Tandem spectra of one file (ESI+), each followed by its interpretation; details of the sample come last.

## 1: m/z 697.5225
697.5254 100.00 "precursor"
638.4538 33.45 "C34H66NNaO6P+ (C3H9N lost)"
514.4592 21.83
What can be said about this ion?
Lipid SM 32:1;O2 (C37H75N2O6P, [M+Na]+); chains and positions are not fixed. Observed at 309 s.

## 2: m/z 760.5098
760.5118 15.73 "precursor"
619.4744 3.42
575.5045 100.00 "C37H67O4+"
184.0738 11.63 "C5H15NO4P+"
Annotation?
Lipid PS 34:2 (C40H74NO10P, [M+H]+); chains and positions are not fixed. Observed at 310 s.

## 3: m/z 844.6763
844.6799 100.00 "precursor"
827.5681 2.04
827.5436 2.23
786.6107 1.45
785.4631 2.53
784.4774 1.45
747.5956 2.65
747.5729 4.46
747.5557 2.24
661.4714 2.99
659.6018 7.70
659.5851 3.46
550.4878 8.10
549.4719 1.66
518.4729 2.35 "C30H65NO3P+"
517.4847 3.52 "C31H65O5+"
314.2816 1.60
313.2730 2.25 "C19H37O3+"
312.2708 1.94 "C22H34N+"
311.2550 3.88
285.2427 1.64 "C17H33O3+"
184.0744 13.53 "C5H15NO4P+"
Which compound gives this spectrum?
Fragments are those of a phosphatidylcholine. Mass fits PC 40:1, C48H94NO8P, as [M+H]+. Sum composition; the individual chains are not resolved. Observed at 311 s.

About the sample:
Species: Mus musculus
Health: diabetic
Genotype: db/db
Material: sciatic nerve
Enos background: +/+
Project: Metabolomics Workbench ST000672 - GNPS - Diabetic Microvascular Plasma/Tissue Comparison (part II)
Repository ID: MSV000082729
